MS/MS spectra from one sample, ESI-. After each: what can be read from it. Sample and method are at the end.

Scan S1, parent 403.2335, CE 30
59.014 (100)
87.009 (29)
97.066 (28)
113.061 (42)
The ion is C20H35O8-. (p = 0.98). Observed at 2.5 min.
Peak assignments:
113.061 C6H9O2-
97.066 C6H9O-
87.009 C3H3O3-
59.014 C2H3O2-

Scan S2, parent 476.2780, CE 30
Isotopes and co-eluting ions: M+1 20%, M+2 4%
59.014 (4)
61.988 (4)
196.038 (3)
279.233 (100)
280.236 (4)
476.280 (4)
[M-H]- of LPE 18:2, C23H44NO7P (rule-based lipid annotation). Observed at 2.5 min.
Peak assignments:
476.280 C23H43NO7P- (precursor)
279.233 C18H31O2- loss of C5H12NO5P
59.014 C2H3O2-

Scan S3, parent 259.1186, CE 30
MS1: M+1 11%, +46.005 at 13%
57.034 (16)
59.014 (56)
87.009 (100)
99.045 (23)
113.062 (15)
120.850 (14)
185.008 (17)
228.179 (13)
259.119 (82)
The ion is C12H19O6-. (p = 1.00). Observed at 2.6 min.
Peak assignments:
259.119 C12H19O6- (precursor)
113.062 C6H9O2- loss of C6H10O4
99.045 C5H7O2- loss of C7H12O4
87.009 C3H3O3- loss of C9H16O3
59.014 C2H3O2-
57.034 C3H5O-

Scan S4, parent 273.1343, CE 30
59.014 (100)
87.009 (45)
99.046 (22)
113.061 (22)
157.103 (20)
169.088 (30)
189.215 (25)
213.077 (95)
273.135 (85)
The ion is C13H21O6-. (p = 1.00). Observed at 2.6 min.
Peak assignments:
273.135 C13H21O6- (precursor)
213.077 C10H13O5- loss of C3H8O
169.088 C9H13O3- loss of C4H8O3
157.103 C12H13- loss of CH8O6
113.061 C6H9O2- loss of C7H12O4
99.046 C5H7O2- loss of C8H14O4
87.009 C3H3O3- loss of C10H18O3
59.014 C2H3O2-

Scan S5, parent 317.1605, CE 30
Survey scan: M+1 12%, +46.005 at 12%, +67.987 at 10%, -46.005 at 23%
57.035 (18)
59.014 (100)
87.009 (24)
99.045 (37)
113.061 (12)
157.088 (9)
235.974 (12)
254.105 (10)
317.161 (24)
The ion is C15H25O7-. (p = 0.92). Observed at 2.6 min.
Peak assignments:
317.161 C15H25O7- (precursor)
113.061 C6H9O2-
99.045 C5H7O2-
87.009 C3H3O3-
59.014 C2H3O2-
57.035 C3H5O-

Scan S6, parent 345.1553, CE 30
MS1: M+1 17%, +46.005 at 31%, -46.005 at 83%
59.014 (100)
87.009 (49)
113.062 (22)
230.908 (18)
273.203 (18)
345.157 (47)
The ion is C16H25O8-. (p = 0.91). Observed at 2.6 min.
Peak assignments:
345.157 C16H25O8- (precursor)
113.062 C6H9O2-
87.009 C3H3O3-
59.014 C2H3O2-

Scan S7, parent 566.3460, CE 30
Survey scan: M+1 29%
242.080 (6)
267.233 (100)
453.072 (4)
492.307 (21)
The ion is C27H53NO9P-. Class: Glycerophospholipids. (p = 1.00). Observed at 2.6 min.
Peak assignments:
267.233 C17H31O2-
242.080 C7H17NO6P-

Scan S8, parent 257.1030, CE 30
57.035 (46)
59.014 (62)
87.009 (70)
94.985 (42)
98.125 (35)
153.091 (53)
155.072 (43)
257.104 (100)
The ion is C12H17O6-. (p = 0.99). Observed at 2.6 min.
Peak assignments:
257.104 C12H17O6- (precursor)
155.072 C8H11O3- loss of C4H6O3
153.091 C9H13O2- loss of C3H4O4
87.009 C3H3O3- loss of C9H14O3
59.014 C2H3O2- loss of C10H14O4
57.035 C3H5O-

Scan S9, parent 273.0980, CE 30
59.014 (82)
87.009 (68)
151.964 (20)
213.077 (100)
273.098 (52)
The ion is C12H17O7-. (p = 0.99). Observed at 2.6 min.
Peak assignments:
273.098 C12H17O7- (precursor)
213.077 C10H13O5- loss of C2H4O2
87.009 C3H3O3- loss of C9H14O4
59.014 C2H3O2-

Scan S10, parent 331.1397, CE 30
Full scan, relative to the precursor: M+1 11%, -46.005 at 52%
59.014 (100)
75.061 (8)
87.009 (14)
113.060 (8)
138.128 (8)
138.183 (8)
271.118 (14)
The ion is C15H23O8-. (p = 0.99). Observed at 2.6 min.
Peak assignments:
271.118 C13H19O6- loss of C2H4O2
113.060 C6H9O2-
87.009 C3H3O3-
59.014 C2H3O2-

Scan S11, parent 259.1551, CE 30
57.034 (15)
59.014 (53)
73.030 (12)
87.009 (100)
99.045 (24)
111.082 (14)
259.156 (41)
The ion is C13H23O5-. (p = 1.00). Observed at 2.6 min.
Peak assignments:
259.156 C13H23O5- (precursor)
111.082 C7H11O- loss of C6H12O4
99.045 C5H7O2- loss of C8H16O3
87.009 C3H3O3- loss of C10H20O2
73.030 C3H5O2- loss of C10H18O3
59.014 C2H3O2-
57.034 C3H5O-

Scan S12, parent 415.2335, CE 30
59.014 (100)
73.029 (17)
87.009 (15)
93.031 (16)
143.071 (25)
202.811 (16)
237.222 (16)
The ion is C21H35O8-. (p = 0.98). Observed at 2.6 min.
Peak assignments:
237.222 C16H29O- loss of C5H6O7
143.071 C7H11O3-
87.009 C3H3O3-
73.029 C3H5O2-
59.014 C2H3O2-

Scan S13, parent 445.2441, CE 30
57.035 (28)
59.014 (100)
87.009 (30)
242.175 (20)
The ion is C22H37O9-. (p = 0.90). Observed at 2.6 min.
Peak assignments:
87.009 C3H3O3-
59.014 C2H3O2-
57.035 C3H5O-

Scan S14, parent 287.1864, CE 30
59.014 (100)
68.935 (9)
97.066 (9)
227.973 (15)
The ion is C15H27O5-. (p = 0.95). Observed at 2.6 min.
Peak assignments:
97.066 C6H9O- loss of C9H18O4
59.014 C2H3O2-

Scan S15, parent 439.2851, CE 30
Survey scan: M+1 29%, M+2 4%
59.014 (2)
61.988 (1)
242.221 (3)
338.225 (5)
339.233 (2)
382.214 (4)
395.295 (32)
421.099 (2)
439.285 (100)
Ion C28H39O4-, likely [M-H]- of C28H40O4; structure open. (p = 0.89). Observed at 2.6 min.
Peak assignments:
439.285 C28H39O4- (precursor)
395.295 C27H39O2- loss of CO2
382.214 C24H30O4-•
339.233 C23H31O2- loss of C5H8O2
338.225 C23H30O2-•
59.014 C2H3O2-

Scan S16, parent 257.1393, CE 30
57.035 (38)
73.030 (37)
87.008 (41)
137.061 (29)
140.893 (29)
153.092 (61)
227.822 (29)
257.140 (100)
The ion is C13H21O5-. (p = 0.96). Observed at 2.6 min.
Peak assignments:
257.140 C13H21O5- (precursor)
153.092 C9H13O2- loss of C4H8O3
137.061 C8H9O2- loss of C5H12O3
87.008 C3H3O3- loss of C10H18O2
73.030 C3H5O2- loss of C10H16O3
57.035 C3H5O-

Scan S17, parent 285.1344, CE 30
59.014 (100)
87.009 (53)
The ion is C14H21O6-. (p = 0.98). Observed at 2.6 min.
Peak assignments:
87.009 C3H3O3- loss of C11H18O3
59.014 C2H3O2-

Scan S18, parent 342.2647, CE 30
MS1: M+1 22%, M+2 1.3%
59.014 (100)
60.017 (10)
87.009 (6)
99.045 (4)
The ion is C19H36NO4-. (p = 0.95). Observed at 2.6 min.
Peak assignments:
99.045 C5H7O2-
87.009 C3H3O3-
59.014 C2H3O2-

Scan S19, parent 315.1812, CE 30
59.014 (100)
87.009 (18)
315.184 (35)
The ion is C16H27O6-. (p = 0.99). Observed at 2.6 min.
Peak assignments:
315.184 C16H27O6- (precursor)
87.009 C3H3O3-
59.014 C2H3O2-

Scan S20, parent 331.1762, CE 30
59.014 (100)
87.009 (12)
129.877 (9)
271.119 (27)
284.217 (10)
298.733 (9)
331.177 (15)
The ion is C16H27O7-. (p = 0.98). Observed at 2.6 min.
Peak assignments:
331.177 C16H27O7- (precursor)
271.119 C13H19O6- loss of C3H8O
87.009 C3H3O3-
59.014 C2H3O2-

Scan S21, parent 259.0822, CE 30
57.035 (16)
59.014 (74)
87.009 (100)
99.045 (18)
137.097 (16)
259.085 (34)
The ion is C11H15O7-. (p = 0.99). Observed at 2.6 min.
Peak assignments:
259.085 C11H15O7- (precursor)
137.097 C9H13O- loss of C2H2O6
99.045 C5H7O2- loss of C6H8O5
87.009 C3H3O3- loss of C8H12O4
59.014 C2H3O2-
57.035 C3H5O-

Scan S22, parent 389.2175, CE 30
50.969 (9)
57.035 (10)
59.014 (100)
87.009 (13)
The ion is C19H33O8-. (p = 1.00). Observed at 2.6 min.
Peak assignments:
87.009 C3H3O3-
59.014 C2H3O2-
57.035 C3H5O-

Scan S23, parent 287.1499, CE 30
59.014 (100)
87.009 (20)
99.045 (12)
The ion is C14H23O6-. (p = 0.99). Observed at 2.6 min.
Peak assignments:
99.045 C5H7O2- loss of C9H16O4
87.009 C3H3O3-
59.014 C2H3O2-

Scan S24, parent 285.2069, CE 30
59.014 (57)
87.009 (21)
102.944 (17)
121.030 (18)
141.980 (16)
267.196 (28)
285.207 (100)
The ion is C16H29O4-. (p = 1.00). Observed at 2.6 min.
Peak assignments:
285.207 C16H29O4- (precursor)
267.196 C16H27O3- loss of H2O
121.030 C7H5O2- loss of C9H24O2
87.009 C3H3O3- loss of C13H26O
59.014 C2H3O2-

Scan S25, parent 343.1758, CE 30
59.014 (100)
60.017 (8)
The ion is C17H27O7-. (p = 0.98). Observed at 2.6 min.
Peak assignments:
59.014 C2H3O2-

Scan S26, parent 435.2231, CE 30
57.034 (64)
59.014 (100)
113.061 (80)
The ion is C20H35O10-. (p = 0.95). Observed at 2.6 min.
Peak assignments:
113.061 C6H9O2-
59.014 C2H3O2-
57.034 C3H5O-

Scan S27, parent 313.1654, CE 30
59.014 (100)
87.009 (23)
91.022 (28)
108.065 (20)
The ion is C16H25O6-. (p = 0.94). Observed at 2.6 min.
Peak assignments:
87.009 C3H3O3-
59.014 C2H3O2-

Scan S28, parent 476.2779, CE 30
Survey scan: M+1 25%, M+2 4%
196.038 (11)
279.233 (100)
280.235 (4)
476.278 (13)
[M-H]- of LPE 18:2, C23H44NO7P (rule-based lipid annotation). The chain is known only by its carbons and double bonds. Observed at 2.7 min.
Peak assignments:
476.278 C23H43NO7P- (precursor)
279.233 C18H31O2- loss of C5H12NO5P
196.038 C5H11NO5P-

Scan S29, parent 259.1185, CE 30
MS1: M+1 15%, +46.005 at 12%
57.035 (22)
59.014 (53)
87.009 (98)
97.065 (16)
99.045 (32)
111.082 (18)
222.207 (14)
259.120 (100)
The ion is C12H19O6-. (p = 1.00). Observed at 2.7 min.
Peak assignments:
259.120 C12H19O6- (precursor)
111.082 C7H11O- loss of C5H8O5
99.045 C5H7O2- loss of C7H12O4
97.065 C6H9O- loss of C6H10O5
87.009 C3H3O3- loss of C9H16O3
59.014 C2H3O2-
57.035 C3H5O-

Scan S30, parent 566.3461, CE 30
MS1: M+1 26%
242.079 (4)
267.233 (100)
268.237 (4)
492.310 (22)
The ion is C27H53NO9P-. Class: Glycerophospholipids. (p = 1.00). Observed at 2.7 min.
Peak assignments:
492.310 C24H47NO7P- loss of C3H6O2
267.233 C17H31O2-

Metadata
Organism or sample type: Caenorhabditis elegans
Instrument: Thermo Orbitrap ID-X Tribrid
Time: day 1 adult
Method: negative mode lipidomics, C18
Genotype: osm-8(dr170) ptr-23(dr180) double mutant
Material: whole worms (day 1 adults)
Medium: NGM plates with OP50, 51 mM NaCl
Sample: sample source: C.Elegans tissue
Project: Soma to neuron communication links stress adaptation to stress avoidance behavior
